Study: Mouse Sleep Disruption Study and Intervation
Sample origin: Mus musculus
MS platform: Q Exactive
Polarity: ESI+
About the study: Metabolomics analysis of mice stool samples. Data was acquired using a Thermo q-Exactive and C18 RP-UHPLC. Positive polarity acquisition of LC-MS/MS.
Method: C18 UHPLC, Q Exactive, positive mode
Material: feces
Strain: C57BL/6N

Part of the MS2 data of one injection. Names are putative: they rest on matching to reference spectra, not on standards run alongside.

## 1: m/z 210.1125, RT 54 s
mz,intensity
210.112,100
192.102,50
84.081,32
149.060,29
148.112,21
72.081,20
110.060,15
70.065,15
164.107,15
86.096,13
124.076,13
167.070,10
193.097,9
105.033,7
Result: C11H16NO3+; most likely C11H15NO3 as [M+H]+. No structure assigned.
Peaks: 210.112: C11H16NO3+ (precursor); 192.102: C11H14NO2+ (H2O lost); 167.070: C9H11O3+ (C2H5N lost); 164.107: C10H14NO+ (CH2O2 lost); 149.060: C9H9O2+ (C2H7NO lost); 148.112: C10H14N+ (CH2O3 lost); 124.076: C7H10NO+ (C4H6O2 lost); 110.060: C6H8NO+; 105.033: C7H5O+; 86.096: C5H12N+; 84.081: C5H10N+; 72.081: C4H10N+; 70.065: C4H8N+

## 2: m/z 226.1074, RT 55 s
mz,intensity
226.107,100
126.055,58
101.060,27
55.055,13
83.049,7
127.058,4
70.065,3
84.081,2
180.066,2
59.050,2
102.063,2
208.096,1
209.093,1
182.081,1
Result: C11H16NO4+; most likely C11H15NO4 as [M+H]+. No structure assigned.
Peaks: 226.107: C11H16NO4+ (precursor); 126.055: C6H8NO2+; 101.060: C5H9O2+; 84.081: C5H10N+; 83.049: C5H7O+; 70.065: C4H8N+; 55.055: C4H7+
Structure candidates for C11H15NO4 [M+H]+, most likely first: 5-(3-hydroxy-2-methyl-4-oxo-1-pyridinyl)pentanoic acid, Cc1c(O)c(=O)ccn1CCCCC(=O)O, p=0.17; Cc1cc(O)cc(=O)n1CCCCC(=O)O (in silico), p=0.06; other, p=0.77

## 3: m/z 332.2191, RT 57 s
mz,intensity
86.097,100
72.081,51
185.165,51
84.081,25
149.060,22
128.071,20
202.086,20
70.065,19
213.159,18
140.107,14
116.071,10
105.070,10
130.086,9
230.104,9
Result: C15H30N3O5+; most likely C15H29N3O5 as [M+H]+. No structure assigned.
Peaks: 213.159: C11H21N2O2+; 185.165: C10H21N2O+; 149.060: C9H9O2+; 140.107: C8H14NO+; 128.071: C6H10NO2+; 116.071: C5H10NO2+; 105.070: C8H9+; 86.097: C5H12N+; 84.081: C5H10N+; 72.081: C4H10N+; 70.065: C4H8N+

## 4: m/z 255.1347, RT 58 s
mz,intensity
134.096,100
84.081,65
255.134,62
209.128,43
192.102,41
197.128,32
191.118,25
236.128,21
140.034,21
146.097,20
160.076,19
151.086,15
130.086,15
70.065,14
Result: C12H19N2O4+; most likely C12H18N2O4 as [M+H]+. No structure assigned.
Peaks: 255.134: C12H19N2O4+ (precursor); 209.128: C11H17N2O2+ (CH2O2 lost); 197.128: C10H17N2O2+ (C2H2O2 lost); 192.102: C11H14NO2+ (CH5NO2 lost); 191.118: C11H15N2O+ (CH2O2 + H2O lost); 160.076: C10H10NO+ (C2H9NO3 lost); 151.086: C8H11N2O+; 146.097: C10H12N+; 140.034: C6H6NO3+; 134.096: C9H12N+; 84.081: C5H10N+; 70.065: C4H8N+
Structure candidates for C12H18N2O4 [M+H]+, most likely first: pyrraline, NC(CCCCn1c(C=O)ccc1CO)C(=O)O, p=0.09; NC(CCCCn1cccc1C(=O)CO)C(=O)O (in silico), p=0.05; other, p=0.86

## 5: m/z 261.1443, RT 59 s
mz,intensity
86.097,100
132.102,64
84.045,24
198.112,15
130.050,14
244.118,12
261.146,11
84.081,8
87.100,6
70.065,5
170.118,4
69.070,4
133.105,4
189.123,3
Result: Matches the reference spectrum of gamma-Glutamylleucine. Formula C11H20N2O5, ion [M+H]+, structure CC(C)CC(NC(=O)CCC(N)C(=O)O)C(=O)O. Stereochemistry is not determined. Belongs to Carboxylic acids and derivatives.
Peaks: 261.146: C11H21N2O5+ (precursor); 244.118: C11H18NO5+ (NH3 lost); 198.112: C10H16NO3+ (CH5NO2 lost); 170.118: C9H16NO2+ (C2H5NO3 lost); 132.102: C6H14NO2+; 130.050: C5H8NO3+; 86.097: C5H12N+; 84.045: C4H6NO+

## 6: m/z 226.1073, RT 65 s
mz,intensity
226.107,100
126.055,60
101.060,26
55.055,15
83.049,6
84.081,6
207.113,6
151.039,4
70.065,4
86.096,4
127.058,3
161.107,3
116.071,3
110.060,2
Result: C11H16NO4+; most likely C11H15NO4 as [M+H]+. No structure assigned.
Peaks: 226.107: C11H16NO4+ (precursor); 151.039: C8H7O3+ (C3H9NO lost); 126.055: C6H8NO2+; 116.071: C5H10NO2+; 101.060: C5H9O2+; 86.096: C5H12N+; 84.081: C5H10N+; 83.049: C5H7O+; 70.065: C4H8N+; 55.055: C4H7+
Structure candidates for C11H15NO4 [M+H]+, most likely first: 5-(3-hydroxy-2-methyl-4-oxo-1-pyridinyl)pentanoic acid, Cc1c(O)c(=O)ccn1CCCCC(=O)O, p=0.17; Cc1cc(O)cc(=O)n1CCCCC(=O)O (in silico), p=0.06; other, p=0.77

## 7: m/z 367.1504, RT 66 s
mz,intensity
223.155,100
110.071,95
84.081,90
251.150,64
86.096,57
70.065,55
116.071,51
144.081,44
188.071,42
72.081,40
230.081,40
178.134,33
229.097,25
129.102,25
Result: C17H23N2O7+; most likely C17H22N2O7 as [M+H]+. No structure assigned.
Peaks: 230.081: C13H12NO3+; 229.097: C13H13N2O2+; 223.155: C13H21NO2+•; 188.071: C11H10NO2+; 144.081: C10H10N+; 129.102: C6H13N2O+; 116.071: C5H10NO2+; 86.096: C5H12N+; 84.081: C5H10N+; 72.081: C4H10N+; 70.065: C4H8N+
Structure candidates for C17H22N2O7 [M+H]+, most likely first: Tryptophan 2-C-mannoside, NC(Cc1c(C2OC(CO)C(O)C(O)C2O)[nH]c2ccccc12)C(=O)O, p=0.10; other, p=0.90

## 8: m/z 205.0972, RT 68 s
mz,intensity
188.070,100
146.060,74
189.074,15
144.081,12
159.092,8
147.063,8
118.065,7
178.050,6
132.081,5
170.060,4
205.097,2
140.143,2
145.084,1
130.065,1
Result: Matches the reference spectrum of Tryptophan. Formula C11H12N2O2, ion [M+H]+, structure NC(Cc1c[nH]c2ccccc12)C(=O)O. Alternative with the same formula: O=C(O)CNCc1c[nH]c2ccccc12. (Organoheterocyclic compounds / Indoles and derivatives).
Peaks: 205.097: C11H13N2O2+ (precursor); 188.070: C11H10NO2+ (NH3 lost); 170.060: C11H8NO+ (H2O + NH3 lost); 159.092: C10H11N2+ (CH2O2 lost); 146.060: C9H8NO+ (C2H5NO lost); 144.081: C10H10N+ (CH3NO2 lost); 132.081: C9H10N+ (C2H3NO2 lost); 130.065: C9H8N+ (C2H5NO2 lost); 118.065: C8H8N+ (C3H5NO2 lost)
